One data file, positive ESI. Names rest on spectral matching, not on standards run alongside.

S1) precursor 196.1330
{"msms": [[55.056, 18], [67.045, 5], [70.068, 7], [72.082, 38, "C4H10N+"], [77.042, 6], [79.056, 8], [83.049, 100, "C5H7O+"], [154.045, 8], [168.101, 12, "C9H14NO2+"], [180.076, 6]]}
What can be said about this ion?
Ion formula C11H18NO2+; adduct and structure open. Confidence 0.99. tR 189 s.

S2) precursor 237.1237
{"msms": [[77.040, 7], [79.055, 3], [91.055, 4, "C7H7+"], [93.071, 4], [103.055, 25, "C8H7+"], [107.051, 2], [120.081, 100, "C8H10N+"], [131.049, 4, "C9H7O+"], [149.060, 4], [166.086, 30, "C9H12NO2+"]]}
Annotation?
Ion C12H17N2O3+, likely [M+H]+ of C12H16N2O3; structure open. Likely class: Carboxylic acids and derivatives. Confidence 0.96. tR 189 s.
Ranked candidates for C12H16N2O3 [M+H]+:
- 2-(ethylcarbamoylamino)-3-phenylpropanoic acid, CCNC(=O)NC(Cc1ccccc1)C(=O)O: 14%
- Ala-phe, CC(N)C(=O)NC(Cc1ccccc1)C(=O)O: 11%
- beta-Ala-Phe, NCCC(=O)NC(Cc1ccccc1)C(=O)O: 5%
- something else: 70%

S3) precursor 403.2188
{"msms": [[72.082, 100, "C4H10N+"], [86.096, 44, "C5H12N+"], [129.102, 73, "C6H13N2O+"], [157.097, 41, "C7H13N2O2+"], [171.113, 53, "C8H15N2O2+"], [225.159, 21, "C12H21N2O2+"], [233.111, 46], [270.164, 23], [270.184, 23], [385.197, 23]]}
What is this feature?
Ion C17H31N4O7+, likely [M+H]+ of C17H30N4O7; structure open. Likely class: Polypeptides. Confidence 0.95. tR 190 s.
Ranked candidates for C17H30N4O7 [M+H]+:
- CCC(C)C(N)C(=O)NCC(=O)NC(C(=O)NC(CC(=O)O)C(=O)O)C(C)C (in silico): 14%
- something else: 86%

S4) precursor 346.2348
{"msms": [[69.072, 9], [86.097, 100, "C5H12N+"], [187.109, 6, "C8H15N2O3+"], [199.180, 60, "C11H23N2O+"], [215.136, 6], [227.176, 13, "C12H23N2O2+"], [233.098, 6], [233.119, 4], [233.149, 9, "C10H21N2O4+"], [328.115, 3]]}
What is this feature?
Ion C16H32N3O5+, likely [M+H]+ of C16H31N3O5; structure open. Likely class: Polypeptides. Confidence 0.95. tR 190 s.

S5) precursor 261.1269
{"msms": [[69.071, 6, "C5H9+"], [84.044, 10, "C4H6NO+"], [86.098, 5], [97.066, 6], [113.107, 5, "C6H13N2+"], [141.101, 15], [152.104, 7], [158.080, 6, "C7H12NO3+"], [169.133, 26, "C9H17N2O+"], [197.129, 100, "C10H17N2O2+"]]}
Which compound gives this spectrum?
Ion C11H21N2O3S+, likely [M+H]+ of C11H20N2O3S; structure open. Likely class: Carboxylic acids and derivatives. Confidence 0.97. tR 191 s.

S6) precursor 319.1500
{"msms": [[70.066, 13, "C4H8N+"], [72.081, 55, "C4H10N+"], [84.047, 15], [144.101, 100, "C7H14NO2+"], [148.060, 35, "C5H10NO4+"], [150.982, 13], [160.096, 16, "C7H14NO3+"], [172.095, 16], [243.049, 14], [273.059, 14]]}
Which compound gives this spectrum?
Ion C13H23N2O7+, likely [M+H]+ of C13H22N2O7; structure open. Likely class: Carboxylic acids and derivatives. Confidence 0.94. tR 192 s.
Ranked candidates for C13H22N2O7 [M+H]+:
- CC(O)C(=O)NC(C(=O)NC(CCC(=O)O)C(=O)O)C(C)C (in silico): 12%
- something else: 88%

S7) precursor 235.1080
{"msms": [[60.047, 11], [77.041, 10], [91.055, 21, "C7H7+"], [103.055, 28, "C8H7+"], [114.042, 9], [120.081, 100, "C8H10N+"], [144.080, 17, "C10H10N+"], [162.092, 14, "C10H12NO+"], [207.113, 16, "C11H15N2O2+"], [235.109, 9, "precursor"]]}
Best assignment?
Ion C12H15N2O3+, likely [M+H]+ of C12H14N2O3; structure open. Likely class: Carboxylic acids and derivatives. Confidence 0.95. tR 193 s.
Ranked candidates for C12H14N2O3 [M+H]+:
- CYCLO(-PHE-SER), O=C1NC(Cc2ccccc2)C(=O)NC1CO: 43%
- 6-benzyl-3-hydroxy-3-methylpiperazine-2,5-dione, CC1(O)NC(=O)C(Cc2ccccc2)NC1=O: 6%
- NC(CO)C1=NC(Cc2ccccc2)C(=O)O1 (in silico): 3%
- something else: 48%

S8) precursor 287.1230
{"msms": [[70.066, 28, "C4H8N+"], [72.083, 23], [84.081, 50, "C5H10N+"], [96.044, 31, "C5H6NO+"], [98.096, 19, "C6H12N+"], [116.069, 20], [130.085, 71, "C6H12NO2+"], [144.102, 100, "C7H14NO2+"], [195.112, 65, "C10H15N2O2+"], [241.116, 37]]}
Which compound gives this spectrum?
Ion formula C12H19N2O6+; adduct and structure open. Likely class: Carboxylic acids and derivatives. Confidence 0.96. tR 195 s.

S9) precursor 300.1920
{"msms": [[84.082, 17, "C5H10N+"], [144.102, 53, "C7H14NO2+"], [153.101, 19], [181.097, 17, "C9H13N2O2+"], [199.106, 18], [254.090, 25], [255.166, 18], [282.085, 13], [283.167, 100, "C14H23N2O4+"], [300.192, 56, "precursor"]]}
Annotation?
Ion formula C14H26N3O4+; adduct and structure open. Another ion of the same compound would help confirm this. Confidence 0.90. tR 195 s.

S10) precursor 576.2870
{"msms": [[173.128, 82, "C8H17N2O2+"], [201.121, 56], [215.140, 24, "C10H19N2O3+"], [243.136, 50, "C11H19N2O4+"], [245.081, 28], [263.086, 23], [314.204, 21, "C10H28N5O6+"], [376.171, 58, "C15H26N3O8+"], [443.251, 42], [576.293, 100, "precursor"]]}
Annotation?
Ion C24H42N5O11+, likely [M+H]+ of C24H41N5O11; structure open. Confidence 0.95. tR 195 s.

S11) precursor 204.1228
{"msms": [[55.057, 30], [56.053, 18], [67.056, 5], [69.072, 7], [71.077, 4], [82.067, 9], [84.082, 99, "C5H10N+"], [86.097, 15, "C5H12N+"], [102.092, 3], [130.085, 100, "C6H12NO2+"]]}
Annotation?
Ion formula C9H18NO4+; adduct and structure open. Likely class: Carboxylic acids and derivatives. Confidence 0.99. tR 197 s.

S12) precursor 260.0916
{"msms": [[81.035, 25], [91.054, 16, "C7H7+"], [97.992, 16], [119.050, 44, "C8H7O+"], [131.049, 15, "C9H7O+"], [146.060, 100, "C9H8NO+"], [197.059, 19, "C13H9O2+"], [198.045, 25], [214.089, 15], [225.056, 23, "C14H9O3+"]]}
What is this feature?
Ion C14H14NO4+, likely [M+H]+ of C14H13NO4; structure open. Confidence 0.96. tR 197 s.

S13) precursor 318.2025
{"msms": [[55.057, 20], [72.082, 100, "C4H10N+"], [74.062, 53], [118.086, 18, "C5H12NO2+"], [128.106, 56, "C7H14NO+"], [155.117, 14], [173.126, 85], [183.113, 17, "C9H15N2O2+"], [201.121, 53], [219.134, 93, "C9H19N2O4+"]]}
Identity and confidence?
Ion C14H28N3O5+, likely [M+H]+ of C14H27N3O5; structure open. Confidence 0.99. tR 198 s.
Ranked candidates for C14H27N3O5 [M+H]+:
- Val-Thr-Val, CC(C)C(N)C(=O)NC(C(=O)NC(C(=O)O)C(C)C)C(C)O: 49%
- something else: 51%

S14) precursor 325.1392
{"msms": [[58.066, 16, "C3H8N+"], [86.061, 100, "C4H8NO+"], [96.044, 5, "C5H6NO+"], [120.081, 31, "C8H10N+"], [132.066, 58, "C5H10NO3+"], [158.091, 7], [166.087, 14, "C9H12NO2+"], [261.121, 9], [279.119, 5], [307.129, 6, "C15H19N2O5+"]]}
Identity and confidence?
Ion C15H21N2O6+, likely [M+H]+ of C15H20N2O6; structure open. Likely class: Carboxylic acids and derivatives. Confidence 0.97. tR 199 s.

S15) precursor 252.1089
{"msms": [[110.038, 9], [119.035, 13, "C5H3N4+"], [135.030, 16, "C5H3N4O+"], [137.052, 6], [152.055, 19], [174.052, 12], [189.078, 43, "C9H9N4O+"], [192.115, 5], [206.104, 100, "C9H12N5O+"], [252.110, 10, "precursor"]]}
Annotation?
Ion C10H14N5O3+, likely [M+H]+ of C10H13N5O3; structure open. Likely class: Carboxylic acids and derivatives. Confidence 0.97. tR 200 s.

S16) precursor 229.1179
{"msms": [[69.072, 13], [85.041, 66, "C3H5N2O+"], [86.098, 24], [96.082, 13, "C6H10N+"], [113.037, 23], [113.108, 42, "C6H13N2+"], [141.102, 100, "C7H13N2O+"], [167.069, 9], [169.097, 24, "C8H13N2O2+"], [211.106, 45]]}
Identity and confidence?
Ion C10H17N2O4+, likely [M+H]+ of C10H16N2O4; structure open. Likely class: Carboxylic acids and derivatives. Confidence 0.96. tR 205 s.
Ranked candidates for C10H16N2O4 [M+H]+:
- 2-(5-butan-2-yl-3,6-dioxopiperazin-2-yl)acetic acid, CCC(C)C1NC(=O)C(CC(=O)O)NC1=O (in silico): 10%
- CC(C)CC1NC(=O)C(CC(=O)O)NC1=O: 9%
- something else: 81%

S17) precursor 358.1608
{"msms": [[74.025, 9], [84.046, 31, "C4H6NO+"], [86.097, 47, "C5H12N+"], [88.040, 12, "C3H6NO2+"], [116.034, 12, "C4H6NO3+"], [129.064, 27], [134.045, 39, "C4H8NO4+"], [169.131, 6], [197.128, 100, "C10H17N2O2+"], [225.122, 10]]}
What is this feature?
Ion C15H24N3O7+, likely [M+H]+ of C15H23N3O7; structure open. Confidence 0.90. tR 205 s.
Ranked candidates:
- CC(C)CC(NC(=O)C1CCC(=O)N1)C(=O)NC(CC(=O)O)C(=O)O as [M+H]+ (in silico): 16%
- Glu-Leu-Asp, CC(C)CC(NC(=O)C(N)CCC(=O)O)C(=O)NC(CC(=O)O)C(=O)O as [M+H-H2O]+: 4%
- something else: 80%

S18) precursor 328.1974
{"msms": [[98.060, 6, "C5H8NO+"], [144.100, 13], [156.065, 17, "C7H10NO3+"], [199.108, 10, "C9H15N2O3+"], [224.129, 7, "C12H18NO3+"], [241.155, 34, "C12H21N2O3+"], [268.166, 13, "C13H22N3O3+"], [269.150, 100, "C13H21N2O4+"], [311.169, 21], [328.198, 86, "precursor"]]}
What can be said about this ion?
Ion C14H26N5O4+, likely [M+H]+ of C14H25N5O4; structure open. Likely class: Carboxylic acids and derivatives. Confidence 0.99. tR 206 s.

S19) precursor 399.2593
{"msms": [[70.066, 32, "C4H8N+"], [72.082, 8, "C4H10N+"], [86.097, 11, "C5H12N+"], [167.081, 6, "C8H11N2O2+"], [185.168, 13], [187.107, 100, "C8H15N2O3+"], [213.158, 6, "C11H21N2O2+"], [266.146, 7], [381.116, 7], [381.178, 9]]}
Identity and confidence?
Ion C19H35N4O5+, likely [M+H]+ of C19H34N4O5; structure open. Likely class: Polypeptides. Confidence 0.95. tR 211 s.
Ranked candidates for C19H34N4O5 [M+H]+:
- CC(C)CC(N)C(=O)NC(C(=O)N1CCCC1C(=O)NC(C)C(=O)O)C(C)C (in silico): 6%
- CCC(C)C(N)C(=O)NC(C(=O)N1CCCC1C(=O)NC(C)C(=O)O)C(C)C (in silico): 4%
- CCC(C)C(NC(=O)C(N)C(C)C)C(=O)N1CCCC1C(=O)NC(C)C(=O)O (in silico): 4%
- something else: 86%

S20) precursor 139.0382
{"msms": [[53.043, 8], [55.937, 4], [56.964, 13], [56.974, 6], [65.039, 100, "C5H5+"], [77.040, 5, "C6H5+"], [79.053, 13], [93.028, 5]]}
Best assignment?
Ion C7H7O3+, likely [M+H]+ of C7H6O3; structure open. Confidence 0.96. tR 215 s.
Ranked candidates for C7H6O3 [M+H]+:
- Salicylic acid, O=C(O)c1ccccc1O: 45%
- 4-Hydroxybenzoic acid, O=C(O)c1ccc(O)cc1: 5%
- something else: 50%

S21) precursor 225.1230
{"msms": [[80.051, 10], [84.082, 18, "C5H10N+"], [106.064, 5, "C7H8N+"], [117.064, 4], [118.064, 7, "C8H8N+"], [132.080, 5, "C9H10N+"], [134.097, 100, "C9H12N+"], [161.108, 34, "C10H13N2+"], [197.129, 5, "C10H17N2O2+"], [209.032, 4]]}
What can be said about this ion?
Ion formula probably C11H17N2O3+. Confidence 0.63. tR 216 s.

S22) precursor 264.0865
{"msms": [[128.054, 6], [146.056, 6], [162.055, 34, "C9H8NO2+"], [172.073, 7], [174.054, 8, "C10H8NO2+"], [175.064, 13, "C10H9NO2+•"], [188.069, 12], [200.071, 11, "C12H10NO2+"], [216.064, 23, "C12H10NO3+"], [218.080, 100, "C12H12NO3+"]]}
Identity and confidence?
Ion C13H14NO5+, likely [M+H]+ of C13H13NO5; structure open. Confidence 0.95. tR 216 s.

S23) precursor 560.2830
{"msms": [[70.067, 3], [110.070, 2], [156.077, 11, "C6H10N3O2+"], [181.096, 3], [207.123, 3], [235.117, 13], [253.130, 19], [417.227, 3], [558.490, 2], [560.283, 100, "precursor"]]}
Best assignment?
Ion C26H38N7O7+, likely [M+H]+ of C26H37N7O7; structure open. Confidence 0.97. tR 220 s.

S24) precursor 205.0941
{"msms": [[70.066, 55, "C4H8N+"], [77.041, 35], [80.050, 42, "C5H6N+"], [85.030, 39, "C4H5O2+"], [87.044, 32, "C4H7O2+"], [117.055, 54], [132.078, 100, "C7H11NNa+"], [149.023, 84], [149.070, 97, "C8H9N2O+"], [177.104, 98]]}
Annotation?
Ion formula C9H14N2NaO2+; adduct and structure open. Another ion of the same compound would help confirm this. Confidence 0.90. tR 220 s.

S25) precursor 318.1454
{"msms": [[130.065, 11, "C9H8N+"], [143.073, 40, "C10H9N+•"], [144.080, 11, "C10H10N+"], [158.097, 100, "C11H12N+"], [167.074, 15, "C12H9N+•"], [168.080, 30, "C12H10N+"], [170.095, 9], [185.106, 14], [196.076, 8, "C13H10NO+"], [301.119, 8, "C16H17N2O4+"]]}
Best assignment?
Ion C16H20N3O4+, likely [M+H]+ of C16H19N3O4; structure open. Likely class: Harmala alkaloids. Confidence 0.96. tR 220 s.
Ranked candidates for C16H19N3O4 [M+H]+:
- CC1NC(C(=O)NC(CO)C(=O)O)Cc2c1[nH]c1ccccc21 (in silico): 19%
- something else: 81%

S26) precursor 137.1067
{"msms": [[53.042, 18], [55.056, 19], [69.070, 7, "C5H9+"], [80.050, 31, "C5H6N+"], [94.065, 10, "C6H8N+"], [96.080, 11], [121.076, 16, "C7H9N2+"], [122.082, 10], [135.090, 9], [137.105, 100]]}
Which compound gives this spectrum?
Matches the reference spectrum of 2,3,5,6-Tetramethylpyrazine. Formula C8H12N2, ion [M+H]+, structure Cc1nc(C)c(C)nc1C. (Organoheterocyclic compounds / Diazines). tR 223 s.

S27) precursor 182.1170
{"msms": [[77.039, 17, "C6H5+"], [91.055, 13, "C7H7+"], [106.065, 16, "C7H8N+"], [108.081, 21, "C7H10N+"], [120.080, 30, "C8H10N+"], [121.089, 19, "C8H11N+•"], [136.112, 31, "C9H14N+"], [149.084, 17, "C9H11NO+•"], [164.107, 100, "C10H14NO+"], [182.116, 13, "precursor"]]}
Which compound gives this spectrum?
Ion formula C10H16NO2+; adduct and structure open. Confidence 1.00. tR 224 s.

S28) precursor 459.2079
{"msms": [[60.048, 16], [84.047, 16], [86.101, 16], [130.050, 18, "C5H8NO3+"], [148.060, 61, "C5H10NO4+"], [197.127, 34], [199.068, 19], [210.115, 16, "C14H14N2+•"], [217.081, 41], [235.093, 100, "C8H15N2O6+"]]}
Annotation?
Ion C19H31N4O9+, likely [M+H]+ of C19H30N4O9; structure open. Likely class: Polypeptides. Confidence 0.95. tR 224 s.

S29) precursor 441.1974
{"msms": [[177.056, 31, "C10H9O3+"], [213.078, 23, "C11H9N4O+"], [213.119, 28, "C5H17N4O5+"], [213.130, 23], [214.128, 28], [229.115, 23, "C5H17N4O6+"], [232.094, 100], [277.067, 26, "C9H13N2O8+"], [349.165, 29, "C17H23N3O5+•"], [441.195, 61, "precursor"]]}
What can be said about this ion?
Ion formula C19H29N4O8+; adduct and structure open. Another ion of the same compound would help confirm this. Confidence 0.94. tR 226 s.

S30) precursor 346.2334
{"msms": [[69.072, 10], [86.098, 100, "C5H12N+"], [199.179, 73, "C11H23N2O+"], [214.088, 8], [215.141, 23, "C10H19N2O3+"], [227.176, 19, "C12H23N2O2+"], [233.152, 15, "C13H19N3O+•"], [253.056, 9], [328.128, 22], [328.205, 22]]}
What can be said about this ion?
Ion C16H32N3O5+, likely [M+H]+ of C16H31N3O5; structure open. Likely class: Polypeptides. Confidence 0.94. tR 227 s.

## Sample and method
Source given for the study: vinegar
Acquired on: Agilent 5977B,  TripleTOF5600
Material: commercial vinegar
Study: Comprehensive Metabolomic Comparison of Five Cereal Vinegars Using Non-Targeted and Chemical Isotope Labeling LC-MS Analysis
Keywords: GC-MS, LC-MS
